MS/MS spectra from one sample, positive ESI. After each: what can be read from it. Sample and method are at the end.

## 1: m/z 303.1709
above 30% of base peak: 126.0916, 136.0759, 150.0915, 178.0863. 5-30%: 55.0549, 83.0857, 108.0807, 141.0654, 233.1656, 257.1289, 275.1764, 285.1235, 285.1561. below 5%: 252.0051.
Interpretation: Composition C17H23N2O3+; not identified further. RT = 219 s.
Annotated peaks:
275.1764 = C16H23N2O2+
257.1289 = C15H17N2O2+
233.1656 = C14H21N2O+
178.0863 = C10H12NO2+
150.0915 = C9H12NO+
141.0654 = C6H9N2O2+
136.0759 = C8H10NO+
126.0916 = C7H12NO+
108.0807 = C7H10N+
83.0857 = C6H11+
55.0549 = C4H7+

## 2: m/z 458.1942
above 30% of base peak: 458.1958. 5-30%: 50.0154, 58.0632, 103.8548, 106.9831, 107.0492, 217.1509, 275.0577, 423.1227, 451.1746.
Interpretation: Not annotated. RT = 220 s

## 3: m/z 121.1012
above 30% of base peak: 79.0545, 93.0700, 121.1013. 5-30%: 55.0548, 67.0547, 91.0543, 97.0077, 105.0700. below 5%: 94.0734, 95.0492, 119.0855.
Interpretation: Composition C9H13+; not identified further. RT = 221 s.
Annotated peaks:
121.1013 = precursor
105.0700 = C8H9+
93.0700 = C7H9+
91.0543 = C7H7+
79.0545 = C6H7+
67.0547 = C5H7+
55.0548 = C4H7+

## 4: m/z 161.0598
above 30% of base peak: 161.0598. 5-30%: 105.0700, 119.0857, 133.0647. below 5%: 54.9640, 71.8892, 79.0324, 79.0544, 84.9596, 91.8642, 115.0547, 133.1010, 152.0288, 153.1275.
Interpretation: Composition C10H9O2+; not identified further. RT = 222 s.
Annotated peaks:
161.0598 = precursor
133.0647 = C9H9O+
115.0547 = C9H7+
105.0700 = C8H9+
79.0544 = C6H7+

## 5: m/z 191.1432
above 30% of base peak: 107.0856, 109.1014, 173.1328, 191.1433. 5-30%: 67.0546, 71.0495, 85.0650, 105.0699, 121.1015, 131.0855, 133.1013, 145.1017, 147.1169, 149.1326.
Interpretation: Composition C13H19O+; not identified further. RT = 224 s.
Annotated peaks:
191.1433 = precursor
173.1328 = C13H17+
149.1326 = C11H17+
147.1169 = C11H15+
145.1017 = C11H13+
133.1013 = C10H13+
131.0855 = C10H11+
121.1015 = C9H13+
109.1014 = C8H13+
107.0856 = C8H11+
105.0699 = C8H9+
85.0650 = C5H9O+
71.0495 = C4H7O+
67.0546 = C5H7+
Possible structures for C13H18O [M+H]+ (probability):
4-(2,6,6-trimethylcyclohex-2-en-1-ylidene)but-3-en-2-one, CC(=O)C=C=C1C(C)=CCCC1(C)C: 25%
4-(6,6-dimethyl-2-bicyclo[3.1.1]hept-2-enyl)but-3-en-2-one, CC(=O)C=CC1=CCC2CC1C2(C)C: 7%
6,10-dimethylundeca-3,5,7,9-tetraen-2-one, CC(=O)C=CC=C(C)C=CC=C(C)C: 4%
CC(=O)C=CC1=C(C)CC2C1C2(C)C: 4%
other: 60%

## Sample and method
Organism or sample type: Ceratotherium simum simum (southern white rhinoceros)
MS platform: Q Exactive
Study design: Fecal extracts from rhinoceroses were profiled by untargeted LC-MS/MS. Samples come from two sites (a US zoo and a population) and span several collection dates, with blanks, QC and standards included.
Run details: health: healthy; method: C18 reverse phase, positive ESI, Q Exactive; extract: methanol-water (1:1); sex: female; material: feces
Title: SD Zoo - Rhino fecal samples 2019
